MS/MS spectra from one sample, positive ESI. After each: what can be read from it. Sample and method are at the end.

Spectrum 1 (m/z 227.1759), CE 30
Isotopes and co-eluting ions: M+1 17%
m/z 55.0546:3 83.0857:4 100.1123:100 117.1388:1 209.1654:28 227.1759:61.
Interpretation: The ion is C12H23N2O2+. (p = 1.00). tR 2.0 min.
Peak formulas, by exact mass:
  83.0857 C6H11+ (C6H12N2O2 lost)
  100.1123 C6H14N+ (C6H9NO2 lost)
  209.1654 C12H21N2O+ (H2O lost)
  227.1759 C12H23N2O2+ precursor

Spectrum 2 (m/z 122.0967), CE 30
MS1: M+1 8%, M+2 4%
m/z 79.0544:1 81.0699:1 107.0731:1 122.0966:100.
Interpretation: The ion is C8H12N+. (p = 1.00). tR 2.0 min.
Peak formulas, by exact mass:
  79.0544 C6H7+ (C2H5N lost)
  81.0699 C6H9+ (C2H3N lost)
  107.0731 C7H9N+•
  122.0966 C8H12N+ precursor

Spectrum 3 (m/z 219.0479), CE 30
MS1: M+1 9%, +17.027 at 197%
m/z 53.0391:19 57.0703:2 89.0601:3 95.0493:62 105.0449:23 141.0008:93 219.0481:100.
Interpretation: The ion is C12H11O2S+. Likely class: Benzene and substituted derivatives. (p = 1.00). tR 2.1 min.
Peak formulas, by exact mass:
  53.0391 C4H5+ (C8H6O2S lost)
  95.0493 C6H7O+ (C6H4OS lost)
  141.0008 C6H5O2S+ (C6H6 lost)
  219.0481 C12H11O2S+ precursor

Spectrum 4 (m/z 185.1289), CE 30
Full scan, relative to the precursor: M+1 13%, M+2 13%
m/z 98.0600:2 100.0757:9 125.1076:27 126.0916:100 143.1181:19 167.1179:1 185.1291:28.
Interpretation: The ion is C9H17N2O2+. Likely class: Pyrrolidines. (p = 1.00). tR 2.1 min.
Peak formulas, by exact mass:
  100.0757 C5H10NO+ (C4H7NO lost)
  125.1076 C7H13N2+ (C2H4O2 lost)
  126.0916 C7H12NO+ (C2H5NO lost)
  143.1181 C7H15N2O+ (C2H2O lost)
  185.1291 C9H17N2O2+ precursor

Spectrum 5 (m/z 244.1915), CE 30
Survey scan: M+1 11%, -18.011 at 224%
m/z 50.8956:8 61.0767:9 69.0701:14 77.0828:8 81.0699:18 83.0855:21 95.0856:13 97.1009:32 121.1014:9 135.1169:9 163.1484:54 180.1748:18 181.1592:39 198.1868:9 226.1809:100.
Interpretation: Likely formula C13H25NO3 ([M+H]+, ion C13H26NO3+). Likely class: Fatty Acyls. (p = 0.95). tR 2.1 min.
Peak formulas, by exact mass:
  69.0701 C5H9+ (C8H17NO3 lost)
  81.0699 C6H9+ (C7H17NO3 lost)
  83.0855 C6H11+ (C7H15NO3 lost)
  95.0856 C7H11+ (C6H15NO3 lost)
  97.1009 C7H13+ (C6H13NO3 lost)
  121.1014 C9H13+ (C4H13NO3 lost)
  135.1169 C10H15+ (C3H11NO3 lost)
  163.1484 C12H19+ (CH7NO3 lost)
  180.1748 C12H22N+ (CH2O2 + H2O lost)
  181.1592 C12H21O+ (CH5NO2 lost)
  226.1809 C13H24NO2+ (H2O lost)
Candidates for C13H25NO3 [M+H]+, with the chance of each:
  12-formamidododecanoic acid, O=CNCCCCCCCCCCCC(=O)O: 16%
  N-Undecanoylglycine, CCCCCCCCCCC(=O)NCC(=O)O: 9%
  13-amino-13-oxotridecanoic acid, NC(=O)CCCCCCCCCCCC(=O)O (in silico): 3%
  none of these: 72%

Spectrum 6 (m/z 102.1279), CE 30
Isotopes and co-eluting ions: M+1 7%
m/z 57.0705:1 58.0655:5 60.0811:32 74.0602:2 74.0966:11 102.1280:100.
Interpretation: The ion is C6H16N+. Likely class: Organonitrogen compounds. (p = 1.00). tR 2.1 min.
Peak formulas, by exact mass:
  58.0655 C3H8N+ (C3H8 lost)
  60.0811 C3H10N+ (C3H6 lost)
  74.0966 C4H12N+ (C2H4 lost)
  102.1280 C6H16N+ precursor

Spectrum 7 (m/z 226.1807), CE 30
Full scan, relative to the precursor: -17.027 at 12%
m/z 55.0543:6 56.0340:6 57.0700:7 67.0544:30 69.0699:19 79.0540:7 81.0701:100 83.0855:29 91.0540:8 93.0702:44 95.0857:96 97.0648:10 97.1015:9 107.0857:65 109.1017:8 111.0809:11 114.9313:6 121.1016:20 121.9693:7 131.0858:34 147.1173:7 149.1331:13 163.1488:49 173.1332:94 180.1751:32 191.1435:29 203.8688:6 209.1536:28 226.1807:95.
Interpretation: The ion is C13H24NO2+. (p = 1.00). tR 2.1 min.
Peak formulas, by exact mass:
  55.0543 C4H7+ (C9H17NO2 lost)
  57.0700 C4H9+ (C9H15NO2 lost)
  67.0544 C5H7+ (C8H17NO2 lost)
  69.0699 C5H9+ (C8H15NO2 lost)
  79.0540 C6H7+ (C7H17NO2 lost)
  81.0701 C6H9+ (C7H15NO2 lost)
  83.0855 C6H11+ (C7H13NO2 lost)
  91.0540 C7H7+ (C6H17NO2 lost)
  93.0702 C7H9+ (C6H15NO2 lost)
  95.0857 C7H11+ (C6H13NO2 lost)
  97.0648 C6H9O+ (C7H15NO lost)
  97.1015 C7H13+ (C6H11NO2 lost)
  107.0857 C8H11+ (C5H13NO2 lost)
  109.1017 C8H13+ (C5H11NO2 lost)
  111.0809 C7H11O+ (C6H13NO lost)
  121.1016 C9H13+ (C4H11NO2 lost)
  131.0858 C10H11+ (C3H13NO2 lost)
  147.1173 C11H15+ (C2H9NO2 lost)
  149.1331 C11H17+ (C2H7NO2 lost)
  163.1488 C12H19+ (CH5NO2 lost)
  173.1332 C13H17+ (2 H2O + NH3 lost)
  180.1751 C12H22N+ (CH2O2 lost)
  191.1435 C13H19O+ (H2O + NH3 lost)
  209.1536 C13H21O2+ (NH3 lost)
  226.1807 C13H24NO2+ precursor

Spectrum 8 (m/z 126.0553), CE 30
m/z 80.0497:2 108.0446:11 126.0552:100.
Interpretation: Likely formula C6H7NO2 ([M+H]+, ion C6H8NO2+). (p = 0.98). tR 2.1 min.
Peak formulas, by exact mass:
  80.0497 C5H6N+ (CH2O2 lost)
  108.0446 C6H6NO+ (H2O lost)
  126.0552 C6H8NO2+ precursor

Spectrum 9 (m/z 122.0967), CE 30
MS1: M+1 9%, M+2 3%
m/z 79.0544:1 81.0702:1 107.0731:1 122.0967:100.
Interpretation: The ion is C8H12N+. (p = 1.00). tR 2.1 min.
Peak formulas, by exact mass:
  79.0544 C6H7+ (C2H5N lost)
  81.0702 C6H9+ (C2H3N lost)
  107.0731 C7H9N+•
  122.0967 C8H12N+ precursor

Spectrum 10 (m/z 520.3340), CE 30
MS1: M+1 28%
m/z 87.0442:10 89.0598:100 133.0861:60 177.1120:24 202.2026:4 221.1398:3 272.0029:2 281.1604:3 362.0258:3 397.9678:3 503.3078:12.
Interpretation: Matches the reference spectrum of undecaethylene glycol. Formula C22H46O12, ion [M+NH4]+, structure OCCOCCOCCOCCOCCOCCOCCOCCOCCOCCOCCO. Belongs to Organic oxygen compounds / Organooxygen compounds. tR 2.1 min.
Peak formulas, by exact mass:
  87.0442 C4H7O2+
  89.0598 C4H9O2+ (piece *CCOCCO)
  133.0861 C6H13O3+ (piece *CCOCCOCCO)
  177.1120 C8H17O4+ (piece *CCOCCOCCOCCO)
  221.1398 C10H21O5+ (piece *CCOCCOCCOCCOCCO)
  503.3078 C22H47O12+ (NH3 lost)

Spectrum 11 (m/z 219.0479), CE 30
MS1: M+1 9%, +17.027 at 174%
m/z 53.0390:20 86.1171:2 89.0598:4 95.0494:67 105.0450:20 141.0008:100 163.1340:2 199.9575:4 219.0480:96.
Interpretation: Likely formula C12H10O2S ([M+H]+, ion C12H11O2S+). Likely class: Benzene and substituted derivatives. (p = 1.00). tR 2.1 min.
Peak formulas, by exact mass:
  53.0390 C4H5+ (C8H6O2S lost)
  95.0494 C6H7O+ (C6H4OS lost)
  141.0008 C6H5O2S+ (C6H6 lost)
  219.0480 C12H11O2S+ precursor
Candidates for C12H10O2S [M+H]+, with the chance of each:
  Diphenylsulfone, O=S(=O)(c1ccccc1)c1ccccc1: 45%
  none of these: 55%

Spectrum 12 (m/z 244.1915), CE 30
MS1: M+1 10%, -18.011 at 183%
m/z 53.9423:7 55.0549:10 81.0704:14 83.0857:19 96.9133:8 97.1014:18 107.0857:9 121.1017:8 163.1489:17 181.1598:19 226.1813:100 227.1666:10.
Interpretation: The ion is C13H26NO3+. Likely class: Fatty Acyls. (p = 1.00). tR 2.1 min.
Peak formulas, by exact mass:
  55.0549 C4H7+ (C9H19NO3 lost)
  81.0704 C6H9+ (C7H17NO3 lost)
  83.0857 C6H11+ (C7H15NO3 lost)
  97.1014 C7H13+ (C6H13NO3 lost)
  107.0857 C8H11+ (C5H15NO3 lost)
  121.1017 C9H13+ (C4H13NO3 lost)
  163.1489 C12H19+ (CH7NO3 lost)
  181.1598 C12H21O+ (CH5NO2 lost)
  226.1813 C13H24NO2+ (H2O lost)

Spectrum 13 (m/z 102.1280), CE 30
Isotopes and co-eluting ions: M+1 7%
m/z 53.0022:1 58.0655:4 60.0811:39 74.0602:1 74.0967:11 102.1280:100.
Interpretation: The ion is C6H16N+. Likely class: Organonitrogen compounds. (p = 1.00). tR 2.1 min.
Peak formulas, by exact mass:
  58.0655 C3H8N+ (C3H8 lost)
  60.0811 C3H10N+ (C3H6 lost)
  74.0967 C4H12N+ (C2H4 lost)
  102.1280 C6H16N+ precursor

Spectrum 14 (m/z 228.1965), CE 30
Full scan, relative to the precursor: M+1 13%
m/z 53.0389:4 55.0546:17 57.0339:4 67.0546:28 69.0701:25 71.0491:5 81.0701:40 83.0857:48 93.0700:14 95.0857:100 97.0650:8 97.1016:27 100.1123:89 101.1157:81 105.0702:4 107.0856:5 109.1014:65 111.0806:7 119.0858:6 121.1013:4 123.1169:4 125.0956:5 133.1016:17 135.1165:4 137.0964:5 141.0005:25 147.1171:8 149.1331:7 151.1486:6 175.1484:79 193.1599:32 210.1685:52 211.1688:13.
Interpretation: The ion is C13H26NO2+. (p = 1.00). tR 2.1 min.
Peak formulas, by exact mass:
  55.0546 C4H7+ (C9H19NO2 lost)
  67.0546 C5H7+ (C8H19NO2 lost)
  69.0701 C5H9+ (C8H17NO2 lost)
  71.0491 C4H7O+ (C9H19NO lost)
  81.0701 C6H9+ (C7H17NO2 lost)
  83.0857 C6H11+ (C7H15NO2 lost)
  93.0700 C7H9+ (C6H17NO2 lost)
  95.0857 C7H11+ (C6H15NO2 lost)
  97.0650 C6H9O+ (C7H17NO lost)
  97.1016 C7H13+ (C6H13NO2 lost)
  100.1123 C6H14N+ (C7H12O2 lost)
  105.0702 C8H9+ (C5H17NO2 lost)
  107.0856 C8H11+ (C5H15NO2 lost)
  109.1014 C8H13+ (C5H13NO2 lost)
  111.0806 C7H11O+ (C6H15NO lost)
  119.0858 C9H11+ (C4H15NO2 lost)
  125.0956 C8H13O+ (C5H13NO lost)
  133.1016 C10H13+ (C3H13NO2 lost)
  135.1165 C10H15+ (C3H11NO2 lost)
  147.1171 C11H15+ (C2H11NO2 lost)
  149.1331 C11H17+ (C2H9NO2 lost)
  151.1486 C11H19+ (C2H7NO2 lost)
  175.1484 C13H19+ (2 H2O + NH3 lost)
  193.1599 C13H21O+ (H2O + NH3 lost)

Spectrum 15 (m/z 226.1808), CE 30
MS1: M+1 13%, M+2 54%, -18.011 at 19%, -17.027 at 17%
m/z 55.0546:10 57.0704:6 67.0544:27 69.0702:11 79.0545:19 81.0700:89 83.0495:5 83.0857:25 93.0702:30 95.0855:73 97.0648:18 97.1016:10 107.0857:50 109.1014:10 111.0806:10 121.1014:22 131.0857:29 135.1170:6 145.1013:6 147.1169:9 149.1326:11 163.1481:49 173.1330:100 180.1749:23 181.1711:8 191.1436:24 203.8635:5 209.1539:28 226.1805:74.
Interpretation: The ion is C13H24NO2+. (p = 1.00). tR 2.1 min.
Peak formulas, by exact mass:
  55.0546 C4H7+ (C9H17NO2 lost)
  57.0704 C4H9+ (C9H15NO2 lost)
  67.0544 C5H7+ (C8H17NO2 lost)
  69.0702 C5H9+ (C8H15NO2 lost)
  79.0545 C6H7+ (C7H17NO2 lost)
  81.0700 C6H9+ (C7H15NO2 lost)
  83.0495 C5H7O+ (C8H17NO lost)
  83.0857 C6H11+ (C7H13NO2 lost)
  93.0702 C7H9+ (C6H15NO2 lost)
  95.0855 C7H11+ (C6H13NO2 lost)
  97.0648 C6H9O+ (C7H15NO lost)
  97.1016 C7H13+ (C6H11NO2 lost)
  107.0857 C8H11+ (C5H13NO2 lost)
  109.1014 C8H13+ (C5H11NO2 lost)
  111.0806 C7H11O+ (C6H13NO lost)
  121.1014 C9H13+ (C4H11NO2 lost)
  131.0857 C10H11+ (C3H13NO2 lost)
  135.1170 C10H15+ (C3H9NO2 lost)
  145.1013 C11H13+ (C2H11NO2 lost)
  147.1169 C11H15+ (C2H9NO2 lost)
  149.1326 C11H17+ (C2H7NO2 lost)
  163.1481 C12H19+ (CH5NO2 lost)
  173.1330 C13H17+ (2 H2O + NH3 lost)
  180.1749 C12H22N+ (CH2O2 lost)
  191.1436 C13H19O+ (H2O + NH3 lost)
  209.1539 C13H21O2+ (NH3 lost)
  226.1805 C13H24NO2+ precursor

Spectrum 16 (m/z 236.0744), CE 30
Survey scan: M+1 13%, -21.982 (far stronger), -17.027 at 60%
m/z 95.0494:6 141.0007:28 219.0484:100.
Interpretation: Best structure, with high confidence: Diphenylsulfone, O=S(=O)(c1ccccc1)c1ccccc1 (C12H10O2S, [M+NH4]+). Likely class: Benzene and substituted derivatives. (p = 0.95). tR 2.1 min.
Peak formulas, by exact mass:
  95.0494 C6H7O+ (C6H7NOS lost)
  141.0007 C6H5O2S+ (piece *S(=O)(=O)c1ccccc1)
  219.0484 C12H11O2S+ (NH3 lost)
Candidates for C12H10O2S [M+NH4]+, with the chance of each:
  Diphenylsulfone, O=S(=O)(c1ccccc1)c1ccccc1: 95%
  none of these: 5%

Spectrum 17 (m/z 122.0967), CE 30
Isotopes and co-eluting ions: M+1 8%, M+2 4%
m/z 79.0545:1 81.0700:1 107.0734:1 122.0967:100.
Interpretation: The ion is C8H12N+. (p = 1.00). tR 2.1 min.
Peak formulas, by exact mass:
  79.0545 C6H7+ (C2H5N lost)
  81.0700 C6H9+ (C2H3N lost)
  107.0734 C7H9N+•
  122.0967 C8H12N+ precursor

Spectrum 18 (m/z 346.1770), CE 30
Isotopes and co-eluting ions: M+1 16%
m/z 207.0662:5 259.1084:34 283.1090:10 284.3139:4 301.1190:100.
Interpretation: Ion formula probably C18H24N3O4+. (p = 0.65). tR 2.1 min.
Peak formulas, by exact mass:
  207.0662 C11H11O4+ (C7H13N3 lost)
  259.1084 C14H15N2O3+ (C4H9NO lost)
  283.1090 C16H15N2O3+ (C2H9NO lost)
  301.1190 C16H17N2O4+ (C2H7N lost)

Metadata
Organism or sample type: Homo sapiens
Instrument: Thermo Q Exactive Plus Orbitrap
Material: jejunum lumen supernatant
Method: HILIC, positive mode
Time: time point 5
Run details: factor: Time point 5
Data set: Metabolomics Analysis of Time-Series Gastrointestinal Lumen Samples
